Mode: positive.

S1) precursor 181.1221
59.0495 1 C3H7O+ loss of C8H10O
79.0543 1 C6H7+ loss of C5H10O2
81.0700 3 C6H9+ loss of C5H8O2
93.0698 4 C7H9+ loss of C4H8O2
95.0855 6 C7H11+ loss of C4H6O2
107.0855 11 C8H11+ loss of C3H6O2
109.1011 1 C8H13+ loss of C3H4O2
119.0855 1 C9H11+ loss of C2H6O2
121.0649 1 C8H9O+ loss of C3H8O
121.1011 8 C9H13+ loss of C2H4O2
123.0804 2 C8H11O+ loss of C3H6O
125.0597 2 C7H9O2+ loss of C4H8
135.1167 24 C10H15+ loss of CH2O2
136.1202 1
137.1324 1 C10H17+ loss of CO2
139.0752 4 C8H11O2+ loss of C3H6
145.1011 6 C11H13+ loss of 2 H2O
153.1272 1 C10H17O+ loss of CO
163.1117 19 C11H15O+ loss of H2O
164.1153 1
181.1222 100 precursor
Result: Level 2: Dihydroactinidiolide | C11H16O2 | [M+H]+ | CC1(C)CCCC2(C)OC(=O)C=C12. Retention time: 3.2 min.

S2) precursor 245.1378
55.0547 27 C4H7+ loss of C8H14O5
57.0340 15 C3H5O+ loss of C9H16O4
67.0545 14 C5H7+ loss of C7H14O5
69.0338 9 C4H5O+ loss of C8H16O4
69.0702 10 C5H9+ loss of C7H12O5
79.0544 15 C6H7+ loss of C6H14O5
81.0700 22 C6H9+ loss of C6H12O5
83.0492 9 C5H7O+ loss of C7H14O4
83.0856 29 C6H11+ loss of C6H10O5
85.0648 4 C5H9O+ loss of C7H12O4
93.0699 17 C7H9+ loss of C5H12O5
95.0492 4 C6H7O+ loss of C6H14O4
95.0855 10 C7H11+ loss of C5H10O5
97.1011 83 C7H13+ loss of C5H8O5
105.0693 9 C8H9+ loss of C4H12O5
107.0855 30 C8H11+ loss of C4H10O5
109.0646 5 C7H9O+ loss of C5H12O4
109.1009 12 C8H13+ loss of C4H8O5
111.0806 9 C7H11O+ loss of C5H10O4
119.0853 5 C9H11+ loss of C3H10O5
121.1007 5 C9H13+ loss of C3H8O5
123.0802 4 C8H11O+ loss of C4H10O4
125.0961 100 C8H13O+ loss of C4H8O4
133.1013 8 C10H13+ loss of C2H8O5
135.0806 12 C9H11O+ loss of C3H10O4
143.1063 8 C8H15O2+ loss of C4H6O3
145.1013 5 C11H13+ loss of CH8O5
153.0912 9 C9H13O2+ loss of C3H8O3
157.1013 4
171.1027 17 C9H15O3+ loss of C3H6O2
185.1327 5
189.1120 72 C9H17O4+ loss of C3H4O
227.1271 17 C12H19O4+ loss of H2O
245.1381 82 precursor
Result: Ion formula C12H21O5+; adduct and structure open. Retention time: 3.2 min.

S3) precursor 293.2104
67.0546 18 C5H7+
71.0495 23 C4H7O+
79.0544 15 C6H7+
81.0701 25 C6H9+
85.0649 14 C5H9O+
93.0699 29 C7H9+
95.0492 14 C6H7O+ loss of C12H22O2
95.0855 30 C7H11+ loss of C11H18O3
99.0441 15 C5H7O2+ loss of C13H22O
99.0805 18 C6H11O+ loss of C12H18O2
105.0699 31 C8H9+ loss of C10H20O3
107.0855 47 C8H11+ loss of C10H18O3
109.1013 28 C8H13+ loss of C10H16O3
119.0855 30 C9H11+ loss of C9H18O3
121.1012 20 C9H13+ loss of C9H16O3
123.0805 27 C8H11O+ loss of C10H18O2
125.0961 23 C8H13O+ loss of C10H16O2
127.1118 41 C8H15O+ loss of C10H14O2
131.0854 20 C10H11+ loss of C8H18O3
133.1012 30 C10H13+ loss of C8H16O3
135.0804 14 C9H11O+ loss of C9H18O2
135.1168 16 C10H15+ loss of C8H14O3
145.1014 18 C11H13+ loss of C7H16O3
147.1169 43 C11H15+ loss of C7H14O3
149.0962 41 C10H13O+ loss of C8H16O2
151.1118 25 C10H15O+ loss of C8H14O2
155.1066 20 C9H15O2+ loss of C9H14O
159.1170 19 C12H15+ loss of C6H14O3
163.1119 14 C11H15O+ loss of C7H14O2
175.1482 15 C13H19+ loss of C5H10O3
177.1273 14 C12H17O+ loss of C6H12O2
189.1277 15 C13H17O+ loss of C5H12O2
193.1588 15 C13H21O+ loss of C5H8O2
257.1896 20 C18H25O+ loss of 2 H2O
275.2000 100 C18H27O2+ loss of H2O
293.2109 45 precursor
Result: Ion formula C18H29O3+; adduct and structure open. Likely class: Fatty Acyls. Retention time: 3.4 min.

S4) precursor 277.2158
55.0547 13 C4H7+
67.0546 21 C5H7+
69.0337 11 C4H5O+
69.0702 23 C5H9+
79.0544 30 C6H7+ loss of C12H22O2
81.0700 46 C6H9+ loss of C12H20O2
83.0857 14 C6H11+ loss of C12H18O2
91.0542 16 C7H7+ loss of C11H22O2
93.0699 68 C7H9+ loss of C11H20O2
95.0855 45 C7H11+ loss of C11H18O2
97.0648 11 C6H9O+ loss of C12H20O
99.0442 18 C5H7O2+ loss of C13H22
99.0806 14 C6H11O+ loss of C12H18O
105.0701 18 C8H9+ loss of C10H20O2
107.0856 66 C8H11+ loss of C10H18O2
109.1013 31 C8H13+ loss of C10H16O2
119.0856 24 C9H11+ loss of C9H18O2
121.1012 67 C9H13+ loss of C9H16O2
123.0805 12 C8H11O+ loss of C10H18O
125.0963 32 C8H13O+ loss of C10H16O
131.0855 13 C10H11+ loss of C8H18O2
133.1012 24 C10H13+ loss of C8H16O2
135.0805 15 C9H11O+ loss of C9H18O
135.1169 67 C10H15+ loss of C8H14O2
145.1013 16 C11H13+ loss of C7H16O2
147.1169 24 C11H15+ loss of C7H14O2
149.0964 13 C10H13O+ loss of C8H16O
149.1327 51 C11H17+ loss of C7H12O2
159.1169 13 C12H15+ loss of C6H14O2
161.0963 11 C11H13O+ loss of C7H16O
161.1326 12 C12H17+ loss of C6H12O2
171.1171 11
201.1635 15 C15H21+ loss of C3H8O2
259.1703 15
259.2047 11 C18H27O+ loss of H2O
277.2161 100 precursor
Result: Ion formula C18H29O2+; adduct and structure open. Retention time: 3.4 min.

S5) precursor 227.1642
95.0492 100 C6H7O+ loss of C7H16O2
99.0441 4 C5H7O2+ loss of C8H16O
109.1013 8 C8H13+ loss of C5H10O3
125.0962 5 C8H13O+ loss of C5H10O2
151.1118 68 C10H15O+ loss of C3H8O2
209.1537 12 C13H21O2+ loss of H2O
Result: Ion formula C13H23O3+; adduct and structure open. Retention time: 3.4 min.

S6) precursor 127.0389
69.0338 7 C4H5O+ loss of C2H2O2
81.0336 36 C5H5O+ loss of CH2O2
84.9598 13
109.0284 100 C6H5O2+ loss of H2O
127.0390 18 precursor
Result: Ion formula C6H7O3+; adduct and structure open. Retention time: 3.4 min.

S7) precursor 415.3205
55.0547 11 C4H7+
67.0545 10 C5H7+
71.0494 11 C4H7O+
73.0287 14 C3H5O2+
81.0700 23 C6H9+
83.0856 10 C6H11+
89.0597 100
93.0699 20 C7H9+
95.0855 24 C7H11+
97.1012 16 C7H13+
99.0441 27 C5H7O2+
101.0597 25 C5H9O2+
105.0700 11 C8H9+
107.0855 24 C8H11+
109.1013 19 C8H13+
119.0857 14 C9H11+
121.1012 21 C9H13+
125.0961 21 C8H13O+
129.0545 11 C6H9O3+
131.0855 10 C10H11+
133.0859 53
133.1012 19 C10H13+
135.1168 18 C10H15+
145.1012 14 C11H13+
147.1169 19 C11H15+
149.1326 11 C11H17+
151.1119 9 C10H15O+
159.1169 14 C12H15+
161.1326 15 C12H17+
173.1322 10 C13H17+
177.1121 10
209.1173 14 C12H17O3+
209.1531 14 C13H21O2+
257.2263 38 C19H29+ loss of C8H14O3
397.3102 46 C27H41O2+ loss of H2O
415.3214 22 precursor
Result: Ion formula C27H43O3+; adduct and structure open. Retention time: 3.4 min.

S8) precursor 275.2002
55.0548 8 C4H7+
67.0545 15 C5H7+
69.0703 12 C5H9+
71.0859 9 C5H11+
79.0545 9 C6H7+ loss of C12H20O2
81.0701 21 C6H9+ loss of C12H18O2
83.0491 8 C5H7O+ loss of C13H20O
83.0856 9 C6H11+ loss of C12H16O2
91.0542 20 C7H7+ loss of C11H20O2
93.0698 19 C7H9+ loss of C11H18O2
95.0856 21 C7H11+ loss of C11H16O2
99.0439 8 C5H7O2+ loss of C13H20
99.0807 13 C6H11O+ loss of C12H16O
105.0699 30 C8H9+ loss of C10H18O2
107.0855 21 C8H11+ loss of C10H16O2
109.0647 11 C7H9O+ loss of C11H18O
109.1011 14 C8H13+ loss of C10H14O2
117.0697 8 C9H9+ loss of C9H18O2
119.0855 26 C9H11+ loss of C9H16O2
121.1011 13 C9H13+ loss of C9H14O2
125.0960 11 C8H13O+ loss of C10H14O
131.0856 14 C10H11+ loss of C8H16O2
133.1011 28 C10H13+ loss of C8H14O2
135.0802 11 C9H11O+ loss of C9H16O
145.1012 15 C11H13+ loss of C7H14O2
147.1167 34 C11H15+ loss of C7H12O2
149.0964 11 C10H13O+ loss of C8H14O
159.0804 9 C11H11O+ loss of C7H16O
159.1169 16 C12H15+ loss of C6H12O2
161.0958 8 C11H13O+ loss of C7H14O
161.1324 10 C12H17+ loss of C6H10O2
173.1325 8 C13H17+ loss of C5H10O2
175.1116 9 C12H15O+ loss of C6H12O
189.1272 9 C13H17O+ loss of C5H10O
257.1898 14 C18H25O+ loss of H2O
275.1999 100 precursor
Result: Ion formula C18H27O2+; adduct and structure open. Retention time: 3.4 min.

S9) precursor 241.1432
67.0545 4 C5H7+ loss of C8H14O4
79.0543 8 C6H7+ loss of C7H14O4
81.0700 9 C6H9+ loss of C7H12O4
83.0856 6 C6H11+ loss of C7H10O4
93.0699 14 C7H9+ loss of C6H12O4
95.0855 21 C7H11+ loss of C6H10O4
107.0491 5 C7H7O+ loss of C6H14O3
107.0855 16 C8H11+ loss of C5H10O4
119.0855 7 C9H11+ loss of C4H10O4
121.1011 11 C9H13+ loss of C4H8O4
135.1167 47 C10H15+ loss of C3H6O4
145.1011 23 C11H13+ loss of C2H8O4
163.1117 74 C11H15O+ loss of C2H6O3
164.1151 4
181.1222 15 C11H17O2+ loss of C2H4O2
209.1169 5 C12H17O3+ loss of CH4O
227.1278 100 C12H19O4+ loss of CH2
228.1311 6
Result: C13H21O4+; most likely C13H20O4 as [M+H]+. No structure assigned. Retention time: 3.4 min.

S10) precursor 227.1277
55.0547 11 C4H7+ loss of C8H12O4
67.0546 12 C5H7+ loss of C7H12O4
69.0702 11 C5H9+ loss of C7H10O4
71.0494 6 C4H7O+ loss of C8H12O3
79.0544 16 C6H7+ loss of C6H12O4
81.0700 21 C6H9+ loss of C6H10O4
83.0856 19 C6H11+ loss of C6H8O4
93.0699 29 C7H9+ loss of C5H10O4
95.0491 6 C6H7O+ loss of C6H12O3
95.0855 43 C7H11+ loss of C5H8O4
97.0648 7 C6H9O+ loss of C6H10O3
97.1012 10 C7H13+ loss of C5H6O4
99.0440 7
99.0805 4 C6H11O+ loss of C6H8O3
105.0699 5 C8H9+ loss of C4H10O4
107.0491 7 C7H7O+ loss of C5H12O3
107.0855 31 C8H11+ loss of C4H8O4
109.1012 13 C8H13+ loss of C4H6O4
111.0804 4 C7H11O+ loss of C5H8O3
117.0698 6 C9H9+ loss of C3H10O4
119.0856 12 C9H11+ loss of C3H8O4
121.0648 6 C8H9O+ loss of C4H10O3
121.1012 21 C9H13+ loss of C3H6O4
123.0804 4
125.0597 4 C7H9O2+ loss of C5H10O2
125.0961 8 C8H13O+ loss of C4H6O3
133.1012 5 C10H13+ loss of C2H6O4
135.1168 71 C10H15+ loss of C2H4O4
145.1012 34 C11H13+ loss of CH6O4
151.1117 5
163.1118 100 C11H15O+ loss of CH2O2 + H2O
163.1480 6
164.1151 5
181.1223 18 C11H17O2+ loss of CH2O2
209.1171 6 C12H17O3+ loss of H2O
227.1279 99 precursor
Result: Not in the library, but it fragments like Dodecanedioic acid (O=C(O)CCCCCCCCCCC(=O)O) offset by -4.0313 = -H4. So [M+H]+ of C12H18O4. Probably four fewer hydrogens (two more double bonds or rings); the site is not known. The link is tentative. Co-elutes with S9, which gives this ion as a fragment: possibly formed in the source. Retention time: 3.4 min.

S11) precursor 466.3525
55.0548 6 C4H7+
81.0700 9 C6H9+
83.0492 4 C5H7O+
93.0699 6 C7H9+
95.0855 7 C7H11+
101.0597 27 C5H9O2+
105.0700 5 C8H9+
107.0855 8 C8H11+
109.1011 5 C8H13+
119.0856 5 C9H11+
121.1012 7 C9H13+
123.1168 5 C9H15+
129.0546 13 C6H9O3+
133.1013 5 C10H13+
135.1167 5 C10H15+
145.1013 6 C11H13+
147.1168 7 C11H15+
149.1327 5 C11H17+
159.1170 7 C12H15+
161.1327 6 C12H17+
173.1326 6 C13H17+
175.1484 5 C13H19+
201.1637 4 C15H21+
253.1951 9 C19H25+
255.2106 100 C19H27+
256.2140 7
285.2571 15 C21H33+ loss of C6H15NO5
395.2946 27 C27H39O2+ loss of H9NO3
413.3053 26 C27H41O3+ loss of 2 H2O + NH3
431.3158 10 C27H43O4+ loss of H2O + NH3
Result: C27H48NO5+; most likely C27H44O5 as [M+NH4]+. No structure assigned. Likely class: Steroids and steroid derivatives. Retention time: 3.5 min.

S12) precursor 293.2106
67.0546 26 C5H7+
69.0702 25 C5H9+
71.0494 31 C4H7O+
79.0545 25 C6H7+
81.0700 50 C6H9+
85.0650 22 C5H9O+
91.0543 21 C7H7+
93.0699 49 C7H9+
95.0491 36 C6H7O+ loss of C12H22O2
95.0856 45 C7H11+ loss of C11H18O3
99.0441 35 C5H7O2+ loss of C13H22O
99.0805 26 C6H11O+ loss of C12H18O2
105.0700 31 C8H9+ loss of C10H20O3
107.0856 61 C8H11+ loss of C10H18O3
109.0648 36 C7H9O+ loss of C11H20O2
109.1012 32 C8H13+ loss of C10H16O3
119.0856 37 C9H11+ loss of C9H18O3
121.1011 34 C9H13+ loss of C9H16O3
123.0805 38 C8H11O+ loss of C10H18O2
125.0962 29 C8H13O+ loss of C10H16O2
127.1118 96 C8H15O+ loss of C10H14O2
131.0856 26 C10H11+ loss of C8H18O3
133.1012 34 C10H13+ loss of C8H16O3
135.1169 24 C10H15+ loss of C8H14O3
137.0961 30 C9H13O+ loss of C9H16O2
145.1011 23 C11H13+ loss of C7H16O3
147.1169 37 C11H15+ loss of C7H14O3
149.0962 48 C10H13O+ loss of C8H16O2
151.1119 47 C10H15O+ loss of C8H14O2
155.1067 53 C9H15O2+ loss of C9H14O
159.1169 25 C12H15+ loss of C6H14O3
163.1120 24 C11H15O+ loss of C7H14O2
183.1012 21 C10H15O3+ loss of C8H14
257.1899 22 C18H25O+ loss of 2 H2O
275.2000 100 C18H27O2+ loss of H2O
293.2104 87 precursor
Result: Ion formula C18H29O3+; adduct and structure open. Likely class: Fatty Acyls. Retention time: 3.5 min.

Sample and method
Source given for the study: environmental samples
Mass spectrometer: Q Exactive
Preparation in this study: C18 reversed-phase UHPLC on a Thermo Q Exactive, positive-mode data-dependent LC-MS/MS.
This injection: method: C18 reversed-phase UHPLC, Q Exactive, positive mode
Study: EMP 500 Metabolomics
